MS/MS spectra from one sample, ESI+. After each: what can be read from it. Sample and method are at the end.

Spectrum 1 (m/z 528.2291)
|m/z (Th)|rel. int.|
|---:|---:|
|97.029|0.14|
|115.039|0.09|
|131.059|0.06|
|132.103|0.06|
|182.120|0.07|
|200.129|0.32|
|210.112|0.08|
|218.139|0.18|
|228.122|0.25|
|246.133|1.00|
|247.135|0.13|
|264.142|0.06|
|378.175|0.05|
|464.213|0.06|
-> Composition C21H38NO14+; not identified further. Confidence 0.97. RT 0.9 min.
Peak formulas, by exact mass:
115.039 = C5H7O3+
132.103 = C6H14NO2+
200.129 = C10H18NO3+
210.112 = C11H16NO3+
218.139 = C10H20NO4+
228.122 = C11H18NO4+
246.133 = C11H20NO5+
378.175 = C16H28NO9+
464.213 = C20H34NO11+ (loss of CH2O2 + H2O)

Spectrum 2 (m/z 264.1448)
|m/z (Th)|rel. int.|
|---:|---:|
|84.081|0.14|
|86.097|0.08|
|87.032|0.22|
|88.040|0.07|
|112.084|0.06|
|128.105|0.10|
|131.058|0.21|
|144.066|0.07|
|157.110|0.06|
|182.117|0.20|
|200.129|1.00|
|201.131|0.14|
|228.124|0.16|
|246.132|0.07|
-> C11H22NO6+; most likely C11H21NO6 as [M+H]+. No structure assigned. Class: Carboxylic acids and derivatives. Confidence 0.95. RT 0.9 min.
Peak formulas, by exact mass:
84.081 = C5H10N+
86.097 = C5H12N+
144.066 = C6H10NO3+
182.117 = C10H16NO2+ (loss of CH6O4)
200.129 = C10H18NO3+ (loss of CH2O2 + H2O)
Structure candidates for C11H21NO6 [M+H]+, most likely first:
0.19 CC(C)CC(NCC(=O)C(O)C(O)CO)C(=O)O
0.16 CC(C)CC(NCC1(O)OCC(O)C1O)C(=O)O (in silico)
0.65 something else

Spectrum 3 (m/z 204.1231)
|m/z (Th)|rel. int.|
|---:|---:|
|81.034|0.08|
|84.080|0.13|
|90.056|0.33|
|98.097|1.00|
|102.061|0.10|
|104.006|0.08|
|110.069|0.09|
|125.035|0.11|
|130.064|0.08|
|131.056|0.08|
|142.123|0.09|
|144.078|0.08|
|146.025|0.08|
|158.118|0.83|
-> Composition C9H18NO4+; not identified further. Class: Carboxylic acids and derivatives. Confidence 1.00. RT 1.0 min.
Peak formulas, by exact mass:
81.034 = C5H5O+
84.080 = C5H10N+
90.056 = C3H8NO2+
98.097 = C6H12N+
142.123 = C8H16NO+ (loss of CH2O3)
158.118 = C8H16NO2+ (loss of CH2O2)

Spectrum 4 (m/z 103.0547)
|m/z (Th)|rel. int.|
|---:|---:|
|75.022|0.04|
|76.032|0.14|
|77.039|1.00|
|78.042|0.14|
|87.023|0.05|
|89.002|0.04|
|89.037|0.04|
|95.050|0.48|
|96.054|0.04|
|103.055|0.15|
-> Composition C8H7+; not identified further. Confidence 0.99. RT 1.1 min.
Peak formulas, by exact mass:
77.039 = C6H5+ (loss of C2H2)
103.055 = precursor

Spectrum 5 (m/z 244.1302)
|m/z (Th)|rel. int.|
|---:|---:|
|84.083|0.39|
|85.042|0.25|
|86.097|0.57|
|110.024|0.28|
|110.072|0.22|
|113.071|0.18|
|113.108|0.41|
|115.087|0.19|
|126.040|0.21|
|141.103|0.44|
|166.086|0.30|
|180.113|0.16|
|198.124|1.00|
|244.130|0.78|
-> Composition C10H18N3O4+; not identified further. Class: Carboxylic acids and derivatives. Confidence 0.92. RT 1.1 min.
Peak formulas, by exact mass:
86.097 = C5H12N+
110.024 = C5H4NO2+
113.071 = C5H9N2O+
115.087 = C5H11N2O+
141.103 = C7H13N2O+
166.086 = C9H12NO2+ (loss of CH6N2O2)
180.113 = C9H14N3O+ (loss of CH2O2 + H2O)
198.124 = C9H16N3O2+ (loss of CH2O2)
244.130 = precursor

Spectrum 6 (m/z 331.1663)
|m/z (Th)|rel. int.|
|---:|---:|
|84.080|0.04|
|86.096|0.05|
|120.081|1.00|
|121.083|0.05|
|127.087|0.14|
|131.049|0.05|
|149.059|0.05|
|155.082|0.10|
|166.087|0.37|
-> Composition C18H23N2O4+; not identified further. Class: Carboxylic acids and derivatives. Confidence 0.96. RT 1.1 min.
Peak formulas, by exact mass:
84.080 = C5H10N+
86.096 = C5H12N+
120.081 = C8H10N+
127.087 = C6H11N2O+
131.049 = C9H7O+
149.059 = C9H9O2+
155.082 = C7H11N2O2+
166.087 = C9H12NO2+
Structure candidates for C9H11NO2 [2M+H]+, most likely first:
0.30 Phenylalanine, NC(Cc1ccccc1)C(=O)O
0.70 something else

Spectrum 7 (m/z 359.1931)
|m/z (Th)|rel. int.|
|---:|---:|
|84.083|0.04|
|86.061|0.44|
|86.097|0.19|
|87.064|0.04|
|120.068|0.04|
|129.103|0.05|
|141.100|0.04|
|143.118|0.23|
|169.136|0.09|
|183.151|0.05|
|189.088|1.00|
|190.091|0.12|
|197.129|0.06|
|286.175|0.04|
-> C15H27N4O6+; most likely C15H26N4O6 as [M+H]+. No structure assigned. Class: Carboxylic acids and derivatives. Confidence 0.94. RT 1.3 min.
Peak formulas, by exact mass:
86.061 = C4H8NO+
86.097 = C5H12N+
129.103 = C6H13N2O+
143.118 = C7H15N2O+
189.088 = C7H13N2O4+
197.129 = C10H17N2O2+
286.175 = C13H24N3O4+ (loss of C2H3NO2)
Structure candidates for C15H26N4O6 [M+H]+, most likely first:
0.10 CC(C)CC(NC(=O)CN)C(=O)N1CC(O)CC1C(=O)NCC(=O)O (in silico)
0.04 CCC(C)C(NC(=O)CN)C(=O)N1CC(O)CC1C(=O)NCC(=O)O (in silico)
0.86 something else

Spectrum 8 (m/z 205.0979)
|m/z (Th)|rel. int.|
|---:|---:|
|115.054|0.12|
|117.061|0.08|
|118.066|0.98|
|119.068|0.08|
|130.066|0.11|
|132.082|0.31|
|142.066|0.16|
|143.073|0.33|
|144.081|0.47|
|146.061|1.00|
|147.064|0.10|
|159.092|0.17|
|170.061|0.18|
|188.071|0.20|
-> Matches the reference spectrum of Tryptophan. Formula C11H12N2O2, ion [M+H]+, structure OC(=O)C(N)Cc1c[nH]c2ccccc12. Belongs to Organoheterocyclic compounds > Indoles and derivatives. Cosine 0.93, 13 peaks. RT 1.9 min.
Peak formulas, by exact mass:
115.054 = C9H7+ (loss of C2H6N2O2)
118.066 = C8H8N+ from *c1c[nH]c2ccccc12
130.066 = C9H8N+ indolylmethyl (quinolinium)
132.082 = C9H10N+ from *Cc1c[nH]c2ccccc12
143.073 = C10H9N+•
144.081 = C10H10N+ (loss of CH3NO2)
159.092 = C10H11N2+ tryptophan immonium
188.071 = C11H10NO2+ (loss of NH3)

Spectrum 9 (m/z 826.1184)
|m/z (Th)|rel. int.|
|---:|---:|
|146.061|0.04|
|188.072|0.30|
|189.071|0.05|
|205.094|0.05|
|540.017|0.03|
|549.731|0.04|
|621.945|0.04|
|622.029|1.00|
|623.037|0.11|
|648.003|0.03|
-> Unassigned. RT 2.0 min.

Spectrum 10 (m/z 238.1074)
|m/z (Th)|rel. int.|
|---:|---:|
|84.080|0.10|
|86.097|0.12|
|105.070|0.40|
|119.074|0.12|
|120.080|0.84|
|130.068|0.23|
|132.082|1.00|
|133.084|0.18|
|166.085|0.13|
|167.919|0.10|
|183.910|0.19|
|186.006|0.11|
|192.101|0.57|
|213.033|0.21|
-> C12H16NO4+; most likely C12H15NO4 as [M+H]+. No structure assigned. Class: Carboxylic acids and derivatives. Confidence 0.92. RT 2.0 min.
Peak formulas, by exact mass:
84.080 = C5H10N+
86.097 = C5H12N+
105.070 = C8H9+
119.074 = C8H9N+•
120.080 = C8H10N+
132.082 = C9H10N+
192.101 = C11H14NO2+ (loss of CH2O2)
Structure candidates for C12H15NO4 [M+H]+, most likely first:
0.12 2-[(2-methoxyacetyl)amino]-3-phenylpropanoic acid, COCC(=O)NC(Cc1ccccc1)C(=O)O
0.06 N-lactoyl-phenylalanine, CC(O)C(=O)NC(Cc1ccccc1)C(=O)O
0.82 something else

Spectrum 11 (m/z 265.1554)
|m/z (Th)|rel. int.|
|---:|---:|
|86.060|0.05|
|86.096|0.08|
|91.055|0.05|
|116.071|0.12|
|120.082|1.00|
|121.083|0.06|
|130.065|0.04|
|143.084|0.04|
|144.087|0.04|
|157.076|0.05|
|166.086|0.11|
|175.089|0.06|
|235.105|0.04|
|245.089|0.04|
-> C14H21N2O3+; most likely C14H20N2O3 as [M+H]+. No structure assigned. Class: Carboxylic acids and derivatives. Confidence 0.92. RT 2.4 min.
Peak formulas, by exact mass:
86.060 = C4H8NO+
86.096 = C5H12N+
116.071 = C5H10NO2+
120.082 = C8H10N+
130.065 = C9H8N+
166.086 = C9H12NO2+ (loss of C5H9NO)

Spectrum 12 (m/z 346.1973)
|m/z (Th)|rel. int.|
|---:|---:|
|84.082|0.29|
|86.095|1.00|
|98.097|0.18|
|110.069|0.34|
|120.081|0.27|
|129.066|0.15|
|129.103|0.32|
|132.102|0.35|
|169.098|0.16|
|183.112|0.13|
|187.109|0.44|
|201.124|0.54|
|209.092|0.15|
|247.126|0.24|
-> C15H28N3O6+; most likely C15H27N3O6 as [M+H]+. No structure assigned. Confidence 0.95. RT 2.4 min.
Peak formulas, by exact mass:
84.082 = C5H10N+
86.095 = C5H12N+
98.097 = C6H12N+
120.081 = C8H10N+
129.066 = C5H9N2O2+
129.103 = C6H13N2O+
132.102 = C6H14NO2+
183.112 = C9H15N2O2+
187.109 = C8H15N2O3+
201.124 = C9H17N2O3+

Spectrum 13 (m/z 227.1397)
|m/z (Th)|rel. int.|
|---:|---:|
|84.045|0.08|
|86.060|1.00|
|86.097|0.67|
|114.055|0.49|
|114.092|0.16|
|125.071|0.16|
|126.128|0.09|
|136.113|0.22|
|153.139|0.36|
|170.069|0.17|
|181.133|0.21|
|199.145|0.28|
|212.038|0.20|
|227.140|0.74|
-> Formula C11H18N2O3, ion [M+H]+. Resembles cyclo(L-Leu-L-4-Hyp) (CC(C)CC1NC(=O)C2CC(O)CN2C1=O) but not peak for peak; possibly an isomer. Class: Carboxylic acids and derivatives. RT 2.4 min.
Peak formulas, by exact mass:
86.060 = C4H8NO+
86.097 = C5H12N+
114.055 = C5H8NO2+
114.092 = C6H12NO+
136.113 = C9H14N+ (loss of C2H5NO3)
153.139 = C9H17N2+ (loss of C2H2O3)
170.069 = C7H10N2O3+•
181.133 = C10H17N2O+ (loss of CH2O2)
199.145 = C10H19N2O2+ (loss of CO)
227.140 = precursor

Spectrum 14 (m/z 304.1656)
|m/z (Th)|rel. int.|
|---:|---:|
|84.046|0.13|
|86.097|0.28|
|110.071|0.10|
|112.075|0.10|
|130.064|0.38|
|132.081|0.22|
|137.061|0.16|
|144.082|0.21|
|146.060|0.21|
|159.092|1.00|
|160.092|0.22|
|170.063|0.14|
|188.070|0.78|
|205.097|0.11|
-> C16H22N3O3+; most likely C16H21N3O3 as [M+H]+. No structure assigned. Class: Carboxylic acids and derivatives. Confidence 0.94. RT 2.5 min.
Peak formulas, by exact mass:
86.097 = C5H12N+
110.071 = C5H8N3+
112.075 = C6H10NO+
132.081 = C9H10N+
137.061 = C8H9O2+
144.082 = C10H10N+
146.060 = C9H8NO+
159.092 = C10H11N2+
188.070 = C11H10NO2+
205.097 = C11H13N2O2+ (loss of C5H9NO)
Structure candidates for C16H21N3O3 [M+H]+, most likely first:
0.14 Val-trp, CC(C)C(N)C(=O)NC(Cc1c[nH]c2ccccc12)C(=O)O
0.10 tryptophylvaline, CC(C)C(NC(=O)C(N)Cc1c[nH]c2ccccc12)C(=O)O
0.76 something else

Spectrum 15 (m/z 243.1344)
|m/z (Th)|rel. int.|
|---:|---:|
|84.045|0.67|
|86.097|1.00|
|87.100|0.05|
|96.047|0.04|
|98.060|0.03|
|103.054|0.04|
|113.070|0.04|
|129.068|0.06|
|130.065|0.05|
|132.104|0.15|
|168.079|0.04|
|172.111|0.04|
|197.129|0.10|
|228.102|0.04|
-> Composition C11H19N2O4+; not identified further. Class: Carboxylic acids and derivatives. Confidence 1.00. RT 2.5 min.
Peak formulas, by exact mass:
84.045 = C4H6NO+
86.097 = C5H12N+
103.054 = C8H7+
130.065 = C9H8N+
197.129 = C10H17N2O2+ (loss of CH2O2)

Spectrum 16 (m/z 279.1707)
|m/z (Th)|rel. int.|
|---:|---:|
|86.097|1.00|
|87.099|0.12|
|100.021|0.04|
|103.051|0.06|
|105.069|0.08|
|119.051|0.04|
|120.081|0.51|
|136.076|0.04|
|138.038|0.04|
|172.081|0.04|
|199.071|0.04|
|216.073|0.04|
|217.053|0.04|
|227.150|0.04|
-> C15H23N2O3+; most likely C15H22N2O3 as [M+H]+. No structure assigned. Class: Carboxylic acids and derivatives. Confidence 0.98. RT 2.5 min.
Peak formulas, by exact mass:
86.097 = C5H12N+
103.051 = C3H7N2O2+
105.069 = C8H9+
120.081 = C8H10N+
136.076 = C8H10NO+
Structure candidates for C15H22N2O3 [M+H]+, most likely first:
0.15 H-Leu-Phe-OH, CC(C)CC(N)C(=O)NC(Cc1ccccc1)C(=O)O
0.85 something else

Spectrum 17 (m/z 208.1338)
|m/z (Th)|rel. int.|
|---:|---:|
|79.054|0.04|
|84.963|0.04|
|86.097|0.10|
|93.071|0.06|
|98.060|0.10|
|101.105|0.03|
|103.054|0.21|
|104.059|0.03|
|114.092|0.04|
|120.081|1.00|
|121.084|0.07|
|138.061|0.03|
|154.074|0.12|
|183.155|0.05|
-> Composition C12H18NO2+; not identified further. Confidence 0.99. RT 2.7 min.
Peak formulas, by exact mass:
86.097 = C5H12N+
98.060 = C5H8NO+
103.054 = C8H7+
120.081 = C8H10N+ (loss of C4H8O2)

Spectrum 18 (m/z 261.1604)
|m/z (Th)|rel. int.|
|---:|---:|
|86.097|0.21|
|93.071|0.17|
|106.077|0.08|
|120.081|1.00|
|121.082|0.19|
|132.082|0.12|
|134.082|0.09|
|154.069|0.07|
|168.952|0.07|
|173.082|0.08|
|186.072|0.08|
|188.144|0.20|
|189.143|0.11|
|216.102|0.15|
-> Composition C15H21N2O2+; not identified further. Class: Carboxylic acids and derivatives. Confidence 0.97. RT 3.3 min.
Peak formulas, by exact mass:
86.097 = C5H12N+
120.081 = C8H10N+
188.144 = C13H18N+ (loss of C2H3NO2)
216.102 = C13H14NO2+ (loss of C2H7N)

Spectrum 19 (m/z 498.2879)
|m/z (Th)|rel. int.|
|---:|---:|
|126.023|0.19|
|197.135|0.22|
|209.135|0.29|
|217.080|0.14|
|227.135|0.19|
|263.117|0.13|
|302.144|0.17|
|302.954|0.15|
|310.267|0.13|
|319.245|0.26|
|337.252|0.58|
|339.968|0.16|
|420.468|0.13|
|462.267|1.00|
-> Composition C26H44NO6S+; not identified further. Class: Steroids and steroid derivatives. Confidence 0.96. RT 3.9 min.
Peak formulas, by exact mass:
126.023 = C2H8NO3S+
197.135 = C12H21S+
209.135 = C13H21S+
319.245 = C21H35S+
337.252 = C24H33O+
462.267 = C26H40NO4S+ (loss of 2 H2O)

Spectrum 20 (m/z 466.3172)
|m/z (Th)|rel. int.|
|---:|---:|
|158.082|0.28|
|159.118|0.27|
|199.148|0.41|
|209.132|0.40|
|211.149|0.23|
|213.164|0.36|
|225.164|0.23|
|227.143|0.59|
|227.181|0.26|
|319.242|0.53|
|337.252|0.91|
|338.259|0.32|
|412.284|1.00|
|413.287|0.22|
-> C26H43NO6, [M+H]+: glycocholic acid or an isomer (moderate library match). CC(CCC(=O)NCC(=O)O)C1CCC2C3C(O)CC4CC(O)CCC4(C)C3CC(O)C12C. (Lipids and lipid-like molecules > Steroids and steroid derivatives). RT 4.2 min.
Peak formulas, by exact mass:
159.118 = C12H15+
199.148 = C15H19+
209.132 = C16H17+
211.149 = C16H19+
213.164 = C16H21+
225.164 = C17H21+
227.143 = C16H19O+
319.242 = C24H31+
337.252 = C24H33O+
338.259 = C24H34O+•
412.284 = C26H38NO3+ (loss of 3 H2O)

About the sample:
MS platform: maXis
Time: 72 h anaerobic incubation
Extract: methanol
Medium: fecal culture medium with bile salts
Strain: Coprobacillus sp. 8_2_54BFAA
Run type: medium control
Method: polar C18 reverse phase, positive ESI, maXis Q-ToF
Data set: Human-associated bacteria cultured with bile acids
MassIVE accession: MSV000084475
